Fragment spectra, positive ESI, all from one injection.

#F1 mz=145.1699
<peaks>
	145.170 : 2.4 C8H21N2+ precursor
	135.008 : 1.9
	128.971 : 4.0
	128.143 : 2.7
	128.019 : 5.1
	123.965 : 6.8
	122.019 : 38.4
	121.966 : 16.5
	118.968 : 3.0
	118.035 : 1.9
	116.998 : 3.2
	115.119 : 1.6
	104.009 : 1.7
	103.956 : 8.6
	102.971 : 2.4
	102.092 : 1.7
	101.116 : 9.5
	100.112 : 100.0 C6H14N+ loss of C2H7N
	100.048 : 1.7
	99.045 : 3.7
	98.097 : 2.1
	97.008 : 2.5
	90.948 : 2.9
	86.061 : 1.7
	85.915 : 1.6
	85.102 : 1.4
	84.960 : 10.7
	84.890 : 1.4
	72.938 : 1.9
	72.081 : 8.6 C4H10N+ loss of C4H11N
	62.930 : 2.2
	58.066 : 8.9 C3H8N+ loss of C5H13N
	55.935 : 2.1
	50.920 : 1.1
</peaks>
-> Ion C8H21N2+, likely [M+H]+ of C8H20N2; structure open. Class: Organonitrogen compounds. It comes off at 5 s.

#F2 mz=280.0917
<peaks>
	280.092 : 39.3 C8H20NNaO6P+ precursor
	262.128 : 1.2
	262.092 : 1.6
	245.954 : 2.8
	223.022 : 1.3
	222.021 : 6.0
	221.018 : 100.0 C5H11NaO6P+ (piece *CCOP(=O)([O-])OCC(O)CO)
	207.014 : 1.8
	192.055 : 2.3
	183.050 : 1.6
	180.065 : 1.6
	176.992 : 1.1
	150.077 : 1.7
	146.982 : 1.4
	130.050 : 1.3
	112.896 : 1.5
	105.111 : 4.7
	104.107 : 85.2 C5H14NO+ choline
	98.919 : 1.2
	97.029 : 1.6
	96.922 : 1.3
	87.100 : 1.1
	86.097 : 17.1 C5H12N+
	84.081 : 1.1
	81.034 : 1.7
</peaks>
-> [M+Na]+ of C8H20NO6P: Glycero-3-phosphocholine, C[N+](C)(C)CCOP(=O)([O-])OCC(O)CO. Class: Glycerophospholipids. It comes off at 14 s.
Ranked candidates for C8H20NO6P [M+Na]+: 0.97 Glycero-3-phosphocholine, C[N+](C)(C)CCOP(=O)([O-])OCC(O)CO; 0.03 other

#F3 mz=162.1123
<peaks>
	162.112 : 100.0 C7H16NO3+ precursor
	146.027 : 0.6
	144.065 : 1.4
	127.039 : 2.0
	120.966 : 5.5
	116.071 : 2.6 C5H10NO2+ loss of C2H6O
	112.087 : 0.5
	104.043 : 1.4
	103.039 : 28.8 C4H7O3+ loss of C3H9N
	102.092 : 7.9 C5H12NO+ loss of C2H4O2
	102.055 : 0.7
	101.024 : 0.9
	100.022 : 2.2
	99.044 : 1.0
	98.060 : 3.1 C5H8NO+ loss of C2H8O2
	97.029 : 1.8
	86.032 : 0.6
	85.029 : 14.4 C4H5O2+ loss of C3H11NO
	84.045 : 2.7 C4H6NO+ loss of C3H10O2
	81.034 : 0.6
	73.029 : 0.9
	72.045 : 0.6
	70.066 : 3.2 C4H8N+ loss of C3H8O3
	69.034 : 5.0 C4H5O+ loss of C3H11NO2
	61.085 : 0.7
	61.029 : 1.1
	60.082 : 21.9 C3H10N+
	60.045 : 1.4 C2H6NO+
	57.034 : 2.0 C3H5O+
	56.050 : 0.5
	55.019 : 1.7 C3H3O+
</peaks>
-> Ion formula C7H16NO3+; adduct and structure open. It comes off at 15 s.

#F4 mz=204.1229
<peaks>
	204.123 : 37.3 C9H18NO4+ precursor
	188.055 : 1.6
	170.081 : 1.0
	170.045 : 1.4
	151.018 : 1.3
	146.982 : 19.7
	146.053 : 1.1
	146.027 : 1.3
	145.049 : 14.5 C6H9O4+ loss of C3H9N
	144.102 : 3.5
	144.065 : 2.1
	142.050 : 2.5
	138.055 : 4.7 C7H8NO2+ loss of C2H10O2
	130.050 : 4.1 C5H8NO3+ loss of C4H10O
	127.039 : 3.1
	126.055 : 2.7
	124.039 : 1.6
	114.055 : 1.9
	109.029 : 6.6 C6H5O2+ loss of C3H13NO2
	102.055 : 1.5
	100.076 : 1.9
	99.044 : 2.4
	97.029 : 4.7 C5H5O2+
	96.045 : 1.5
	90.055 : 1.2
	88.040 : 1.5
	86.097 : 4.7 C5H12N+
	86.032 : 4.0
	85.029 : 100.0 C4H5O2+
	84.045 : 4.9 C4H6NO+
	81.034 : 1.7
	76.040 : 2.0
	70.066 : 1.1
	69.034 : 1.1
	60.082 : 16.9 C3H10N+
	60.045 : 1.0
</peaks>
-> Ion formula C9H18NO4+; adduct and structure open. It comes off at 16 s.

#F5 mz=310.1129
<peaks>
	292.102 : 41.3 C11H18NO8+ loss of H2O
	275.095 : 14.5
	274.092 : 93.6 C11H16NO7+ loss of 2 H2O
	256.081 : 14.2 C11H14NO6+ loss of 3 H2O
	232.081 : 20.5 C9H14NO6+ loss of C2H6O3
	226.071 : 21.7
	215.055 : 9.2 C9H11O6+ loss of C2H9NO3
	214.071 : 17.4 C9H12NO5+ loss of C2H8O4
	208.060 : 8.8
	197.044 : 46.1 C9H9O5+
	196.060 : 18.9 C9H10NO4+
	184.061 : 8.4 C8H10NO4+
	179.034 : 25.1 C9H7O4+
	178.050 : 13.0 C9H8NO3+
	172.060 : 17.2 C7H10NO4+
	168.066 : 9.3 C8H10NO3+
	168.037 : 8.3
	167.034 : 78.4 C8H7O4+
	166.050 : 12.7 C8H8NO3+
	154.050 : 17.8 C7H8NO3+
	151.039 : 25.0 C8H7O3+
	150.055 : 13.4 C8H8NO2+
	148.060 : 12.7
	138.055 : 8.9 C7H8NO2+
	136.039 : 14.4 C7H6NO2+
	130.050 : 30.9 C5H8NO3+
	126.055 : 15.6 C6H8NO2+
	123.044 : 13.8 C7H7O2+
	121.029 : 100.0 C7H5O2+
	112.040 : 25.5 C5H6NO2+
	103.039 : 12.7 C4H7O3+
	97.029 : 14.8
	85.029 : 11.8 C4H5O2+
	84.045 : 16.7 C4H6NO+
	68.050 : 10.3 C4H6N+
	60.045 : 24.6 C2H6NO+
</peaks>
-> Putatively N-acetylneuraminate (C11H19NO9, [M+H]+): CC(O)=NC1C(O)CC(O)(C(=O)O)OC1C(O)C(O)CO The isomer Aceneuramic acid (CC(=O)NC(C(O)CC(=O)C(=O)O)C(O)C(O)C(O)CO) fits about as well. Class: Organooxygen compounds. It comes off at 17 s.

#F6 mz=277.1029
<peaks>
	277.103 : 10.9 C10H17N2O7+ precursor
	260.076 : 7.8 C10H14NO7+ loss of NH3
	235.144 : 2.6
	214.071 : 12.1 C9H12NO5+ loss of CH5NO2
	205.951 : 6.5
	196.060 : 3.9 C9H10NO4+ loss of CH7NO3
	188.001 : 2.7
	177.956 : 9.2
	168.066 : 9.7 C8H10NO3+
	163.061 : 23.0 C6H11O5+
	149.064 : 5.7
	148.060 : 100.0 C5H10NO4+ (piece *NC(CCC(=O)O)C(=O)O)
	147.076 : 3.3 C5H11N2O3+ (piece *NC(=O)CCC(N)C(=O)O)
	143.118 : 2.8
	142.026 : 44.8 C6H6O4+•
	137.046 : 5.3
	132.011 : 3.4
	131.053 : 6.3
	130.050 : 93.5 C5H8NO3+ (piece *C(=O)CCC(N)C(=O)O)
	129.102 : 2.3
	127.039 : 13.2
	125.071 : 2.6
	114.055 : 2.5
	109.029 : 6.8 C6H5O2+
	102.055 : 40.5 C4H8NO2+ (piece *CCC(N)C(=O)O)
	98.985 : 10.3
	97.029 : 3.6
	88.040 : 2.3
	85.048 : 3.4
	85.029 : 5.1 C4H5O2+
	84.081 : 5.6 C5H10N+
	84.045 : 93.6 C4H6NO+
	72.081 : 4.9
	70.066 : 5.4 C4H8N+
	60.045 : 2.5
	56.050 : 2.7 C3H6N+
</peaks>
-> Level 2: .gamma.-Glutamyl-L-glutamic Acid | C10H16N2O7 | [M+H]+ | NC(CCC(=O)NC(CCC(=O)O)C(=O)O)C(=O)O. (Organic acids and derivatives / Carboxylic acids and derivatives). It comes off at 19 s.

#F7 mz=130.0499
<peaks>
	130.050 : 16.6 C5H8NO3+ precursor
	90.055 : 9.8
	88.040 : 4.4 C3H6NO2+ loss of C2H2O
	86.097 : 79.4
	85.048 : 5.1
	84.081 : 1.6
	84.045 : 100.0 C4H6NO+ loss of CH2O2
	70.066 : 3.3
	69.071 : 7.3
	56.050 : 1.6
</peaks>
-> Ion formula C5H8NO3+; adduct and structure open. Class: Carboxylic acids and derivatives. Possibly formed in the source. It comes off at 20 s.

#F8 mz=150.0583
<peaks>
	150.058 : 10.8 C5H12NO2S+ precursor
	135.028 : 2.5
	134.035 : 4.4
	133.032 : 73.6 C5H9O2S+ loss of NH3
	128.019 : 1.8
	106.049 : 2.9
	105.056 : 4.8
	105.037 : 1.4 C4H9OS+ loss of CH3NO
	104.053 : 95.1 C4H10NS+ loss of CH2O2
	103.059 : 2.1
	102.055 : 27.2 C4H8NO2+ loss of CH4S
	87.027 : 10.2 C4H7S+ loss of CH5NO2
	85.048 : 2.9
	85.029 : 2.6 C4H5O2+ loss of CH7NS
	84.045 : 4.9 C4H6NO+ loss of CH6OS
	74.061 : 8.2 C3H8NO+ loss of C2H4OS
	74.024 : 4.5 C2H4NO2+ loss of C3H8S
	61.011 : 35.0 C2H5S+ loss of C3H7NO2
	57.054 : 4.4
	56.050 : 100.0 C3H6N+ loss of C2H6O2S
</peaks>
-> [M+H]+ of Methionine (C5H11NO2S); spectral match. CSCCC(N)C(=O)O. Belongs to Organic acids and derivatives / Carboxylic acids and derivatives. It comes off at 20 s.

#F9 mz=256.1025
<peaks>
	241.090 : 3.2
	240.086 : 26.1
	210.087 : 4.3
	207.050 : 10.2 C7H11O7+ loss of CH7NO
	203.055 : 21.6 C8H11O6+ loss of 2 H2O + NH3
	196.072 : 3.0
	190.042 : 5.9
	189.039 : 72.0 C7H9O6+ loss of CH9NO2
	184.073 : 6.3
	171.029 : 14.1 C7H7O5+ loss of CH11NO3
	161.044 : 16.4 C6H9O5+ loss of C2H9NO3
	157.013 : 22.7 C6H5O5+ loss of C2H13NO3
	152.071 : 3.7
	149.023 : 4.7
	143.034 : 22.4 C6H7O4+
	133.050 : 5.4 C5H9O4+
	129.018 : 17.2 C5H5O4+
	125.071 : 54.5
	125.000 : 8.5
	116.071 : 3.1
	115.039 : 40.4 C5H7O3+
	112.051 : 3.8
	110.071 : 6.2
	108.045 : 18.1
	104.107 : 100.0
	101.024 : 13.2 C4H5O3+
	89.024 : 8.8 C3H5O3+
	87.045 : 4.7 C4H7O2+
	86.097 : 7.9
	85.029 : 3.6
	84.081 : 2.8
	82.066 : 4.2
	73.029 : 4.6 C3H5O2+
	71.050 : 3.1
	70.066 : 6.6
	57.034 : 10.7 C3H5O+
</peaks>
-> Ion formula C8H18NO8+; adduct and structure open. It comes off at 20 s.

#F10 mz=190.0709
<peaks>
	174.076 : 1.1
	174.058 : 2.3
	172.060 : 1.8 C7H10NO4+ loss of H2O
	149.064 : 1.0
	148.060 : 16.4 C5H10NO4+ loss of C2H2O
	146.961 : 1.1
	146.081 : 1.7
	144.102 : 3.3
	144.065 : 2.7 C6H10NO3+ loss of CH2O2
	131.053 : 5.5
	130.050 : 100.0 C5H8NO3+ (piece *CC(NC(C)=O)C(=O)O)
	128.951 : 3.8
	128.053 : 3.5
	120.066 : 2.9
	102.055 : 19.0 C4H8NO2+ loss of C3H4O3
	102.038 : 2.8
	86.097 : 1.6
	85.048 : 1.5
	84.045 : 31.8 C4H6NO+
	74.061 : 5.6
	70.066 : 1.2
	56.050 : 1.4
</peaks>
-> [M+H]+ of N-acetyl-dl-glutamic acid (C7H11NO5); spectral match. C(CC(NC(C)=O)C(=O)O)C(=O)O. (Organic acids and derivatives / Carboxylic acids and derivatives). It comes off at 21 s.

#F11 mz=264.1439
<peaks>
	264.144 : 3.3 C11H22NO6+ precursor
	247.137 : 14.9
	246.133 : 100.0 C11H20NO5+ loss of H2O
	229.126 : 6.7
	228.123 : 49.5 C11H18NO4+ loss of 2 H2O
	219.142 : 2.7
	218.138 : 24.3 C10H20NO4+ loss of CH2O2
	210.112 : 4.6 C11H16NO3+ loss of 3 H2O
	201.131 : 12.1
	200.128 : 97.3 C10H18NO3+ loss of CH2O2 + H2O
	190.071 : 6.0 C7H12NO5+ loss of C4H10O
	183.121 : 2.2
	182.117 : 13.2 C10H16NO2+ loss of CH6O4
	171.076 : 4.3
	164.107 : 3.9
	154.050 : 2.9
	150.058 : 7.4
	144.102 : 2.3
	144.065 : 2.1
	136.039 : 2.2
	133.032 : 2.7
	132.102 : 7.3 C6H14NO2+
	131.058 : 18.4
	128.107 : 3.3
	126.055 : 2.6
	115.039 : 1.7
	114.055 : 1.7
	108.045 : 2.7
	104.053 : 3.9
	99.044 : 1.8
	98.097 : 3.1
	88.040 : 10.6 C3H6NO2+
	87.032 : 6.2
	86.097 : 24.7 C5H12N+
	85.029 : 3.6
	56.050 : 2.4
</peaks>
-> Ion C11H22NO6+, likely [M+H]+ of C11H21NO6; structure open. Class: Carboxylic acids and derivatives. It comes off at 23 s.
Ranked candidates for C11H21NO6 [M+H]+: 0.19 CC(C)CC(NCC(=O)C(O)C(O)CO)C(=O)O; 0.06 CC(C)CC(NCC1(O)OCC(O)C1O)C(=O)O (in silico); 0.75 other

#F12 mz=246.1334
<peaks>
	246.134 : 39.4 C11H20NO5+ precursor
	230.139 : 5.5
	229.127 : 4.7
	228.123 : 35.2 C11H18NO4+ loss of H2O
	218.139 : 13.5 C10H20NO4+ loss of CO
	201.131 : 9.2
	200.128 : 100.0 C10H18NO3+ loss of CH2O2
	182.118 : 17.9 C10H16NO2+ loss of CH2O2 + H2O
	174.034 : 4.5
	164.107 : 4.1 C10H14NO+ loss of CH6O4
	156.982 : 4.2
	154.050 : 5.8
	146.118 : 5.0 C7H16NO2+
	142.086 : 21.3 C7H12NO2+
	132.102 : 6.9 C6H14NO2+
	131.058 : 27.1
	126.055 : 4.4 C6H8NO2+
	116.071 : 4.1 C5H10NO2+
	115.039 : 5.1 C5H7O3+
	108.045 : 5.4 C6H6NO+
	102.055 : 5.2 C4H8NO2+
	100.076 : 4.9 C5H10NO+
	99.044 : 3.8
	98.985 : 6.3
	98.060 : 4.9 C5H8NO+
	97.029 : 6.4 C5H5O2+
	88.040 : 12.9 C3H6NO2+
	87.032 : 14.4
	86.097 : 49.2 C5H12N+
	85.029 : 4.6 C4H5O2+
	84.081 : 5.0 C5H10N+
	84.045 : 6.9 C4H6NO+
	81.070 : 4.5 C6H9+
	81.034 : 4.0
	72.081 : 5.4 C4H10N+
	70.066 : 6.1 C4H8N+
</peaks>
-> Ion formula C11H20NO5+; adduct and structure open. Class: Carboxylic acids and derivatives. It comes off at 24 s.

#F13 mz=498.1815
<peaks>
	438.983 : 1.3
	373.155 : 1.5
	353.237 : 1.5
	349.668 : 1.7
	283.081 : 2.3
	247.061 : 1.8
	223.060 : 4.7 C11H11O5+
	193.212 : 1.2
	193.050 : 3.0
	181.049 : 2.8
	158.053 : 5.8
	157.049 : 100.0 C7H9O4+
	145.050 : 11.0 C6H9O4+
	139.039 : 2.2
	127.039 : 6.9 C6H7O3+
	125.023 : 25.8 C6H5O3+
	104.916 : 1.1
	97.029 : 6.8 C5H5O2+
	97.026 : 1.1
	85.029 : 22.7 C4H5O2+
	80.936 : 1.1
	69.034 : 2.2
</peaks>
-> Ion C19H32NO14+, likely [M+NH4]+ of C19H28O14; structure open. It comes off at 25 s.
Ranked candidates for C19H28O14 [M+NH4]+: 0.09 COc1cc(OC2OC(COC3OC(CO)C(O)C(O)C3O)C(O)C(O)C2O)cc(O)c1O (in silico); 0.04 COc1c(O)cc(OC2OC(COC3OC(CO)C(O)C(O)C3O)C(O)C(O)C2O)cc1O (in silico); 0.87 other

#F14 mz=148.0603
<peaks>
	148.060 : 6.3 C5H10NO4+ precursor
	131.053 : 2.1
	130.967 : 1.2
	130.050 : 29.1 C5H8NO3+ loss of H2O
	103.059 : 1.6
	102.055 : 29.1 C4H8NO2+ loss of CH2O2
	85.048 : 4.9
	85.029 : 2.0 C4H5O2+ loss of CH5NO2
	84.045 : 100.0 C4H6NO+ loss of CH2O2 + H2O
	56.050 : 3.0 C3H6N+ loss of C2H4O4
</peaks>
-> Level 2: glutamic acid | C5H9NO4 | [M+H]+ | NC(CCC(=O)O)C(=O)O. Compound class: Organic acids and derivatives > Carboxylic acids and derivatives. It comes off at 26 s.

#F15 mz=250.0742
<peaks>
	250.074 : 20.3 C9H16NO5S+ precursor
	232.154 : 4.0
	232.064 : 22.6 C9H14NO4S+ loss of H2O
	214.053 : 4.1 C9H12NO3S+ loss of 2 H2O
	204.087 : 3.3
	194.081 : 4.8
	186.058 : 18.0 C8H12NO2S+ loss of CH2O2 + H2O
	168.048 : 3.3
	162.030 : 7.3
	161.027 : 72.8 C6H9O3S+ loss of C3H7NO2
	148.075 : 12.0 C9H10NO+
	146.027 : 17.7 C5H8NO2S+
	144.066 : 10.8 C6H10NO3+
	133.032 : 14.2 C5H9O2S+
	132.012 : 15.5 C4H6NO2S+
	129.102 : 4.4
	129.055 : 56.8 C6H9O3+
	123.030 : 3.1
	122.027 : 100.0 C3H8NO2S+
	118.086 : 2.9
	115.022 : 8.5 C5H7OS+
	112.048 : 4.9
	111.081 : 3.8
	111.044 : 83.0 C6H7O2+
	105.001 : 3.9
	101.060 : 3.0
	100.022 : 7.1 C4H6NS+
	88.040 : 5.2 C3H6NO2+
	86.990 : 3.6
	84.045 : 2.7
	83.050 : 14.8 C5H7O+
	76.022 : 11.2 C2H6NS+
	74.061 : 3.2
	70.066 : 4.6 C4H8N+
	58.996 : 3.5
	57.034 : 13.2 C3H5O+
</peaks>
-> Ion C9H16NO5S+, likely [M+H]+ of C9H15NO5S; structure open. Class: Carboxylic acids and derivatives. It comes off at 27 s.
Ranked candidates for C9H15NO5S [M+H]+: 0.12 CCC(=O)CC(SCC(N)C(=O)O)C(=O)O (in silico); 0.88 other

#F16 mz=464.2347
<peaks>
	454.819 : 5.8
	403.930 : 4.7
	382.086 : 5.1
	379.051 : 5.2
	345.174 : 5.2
	255.022 : 4.0
	240.134 : 22.5 C11H18N3O3+
	233.113 : 4.2
	221.905 : 3.9
	207.097 : 12.1 C7H15N2O5+
	201.101 : 4.1
	189.087 : 14.3 C7H13N2O4+
	187.107 : 9.8 C8H15N2O3+
	171.913 : 4.6
	171.076 : 20.6 C7H11N2O3+
	163.187 : 4.2
	159.113 : 7.2 C7H15N2O2+
	159.076 : 9.4 C6H11N2O3+
	129.102 : 5.8 C6H13N2O+
	120.081 : 5.3 C8H10N+
	120.066 : 8.2 C4H10NO3+
	74.061 : 4.8 C3H8NO+
	72.081 : 100.0 C4H10N+
	60.045 : 6.3 C2H6NO+
	55.055 : 6.3 C4H7+
</peaks>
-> Ion C18H34N5O9+, likely [M+H]+ of C18H33N5O9; structure open. Class: Polypeptides. It comes off at 27 s.
Ranked candidates for C18H33N5O9 [M+H]+: 0.12 CC(N)C(=O)NC(CO)C(=O)NC(C(=O)NC(CO)C(=O)NC(C(=O)O)C(C)O)C(C)C (in silico); 0.88 other

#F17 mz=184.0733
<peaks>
	184.073 : 100.0 C5H15NO4P+ precursor
	161.969 : 0.6
	159.969 : 1.3
	153.055 : 0.5
	144.066 : 0.7
	141.959 : 2.3
	131.974 : 3.5
	126.003 : 1.0
	125.000 : 33.6 C2H6O4P+ loss of C3H9N
	117.980 : 2.4
	116.972 : 1.6
	115.965 : 1.2
	115.954 : 0.6
	114.968 : 1.3
	114.964 : 1.8
	114.957 : 1.8
	113.964 : 12.9
	104.107 : 1.9
	98.985 : 1.4 H4O4P+ loss of C5H11N
	95.086 : 0.7
	90.948 : 0.9
	87.100 : 3.5
	86.097 : 51.4 C5H12N+ loss of H3PO4
	85.029 : 0.6
	84.960 : 2.0
	72.938 : 1.9
	71.074 : 1.2
	60.082 : 12.1 C3H10N+ protonated trimethylamine
	56.943 : 0.6
</peaks>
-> [M+H]+, C5H14NO4P, C[N+](C)(C)CCOP(=O)([O-])O, Phosphocholine [level 2]. Compound class: Organic nitrogen compounds > Organonitrogen compounds. It comes off at 27 s.

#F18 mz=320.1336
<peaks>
	303.133 : 3.0
	276.072 : 1.5
	258.061 : 4.6 C10H12NO7+ loss of C3H10O
	240.050 : 2.8
	222.040 : 1.7
	212.055 : 7.1
	201.124 : 1.7
	194.044 : 4.7
	181.086 : 3.3
	180.087 : 2.6
	177.055 : 2.1
	174.040 : 1.6
	173.128 : 2.4
	156.029 : 1.5
	145.050 : 8.0 C6H9O4+
	143.034 : 1.6
	142.058 : 9.5
	141.055 : 100.0 C7H9O3+
	130.050 : 3.0
	127.039 : 7.4 C6H7O3+
	125.023 : 1.5
	110.032 : 5.2
	109.029 : 55.2 C6H5O2+
	102.055 : 4.9
	99.044 : 14.4 C5H7O2+
	97.029 : 7.4 C5H5O2+
	91.039 : 2.5
	86.097 : 5.4
	86.032 : 1.9
	85.029 : 28.9 C4H5O2+
	84.045 : 7.4
	81.034 : 1.8
	71.069 : 1.9
	70.066 : 7.8
	69.034 : 1.7
	61.029 : 3.0
</peaks>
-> Ion C13H22NO8+, likely [M+NH4]+ of C13H18O8; structure open. Class: Organooxygen compounds. It comes off at 29 s.
Ranked candidates for C13H18O8 [M+NH4]+: 0.07 COc1cc(O)cc(OC2OC(CO)C(O)C(O)C2O)c1; 0.05 Methoxybenzenediol + O-Hex, COc1cc(O)ccc1OC1OC(CO)C(O)C(O)C1O; 0.05 Tachioside, COc1cc(OC2OC(CO)C(O)C(O)C2O)ccc1O; 0.83 other

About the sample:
Species: Homo sapiens
Mass spectrometer: Q Exactive
Study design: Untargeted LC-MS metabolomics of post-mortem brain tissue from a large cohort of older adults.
Material: brain tissue
Title: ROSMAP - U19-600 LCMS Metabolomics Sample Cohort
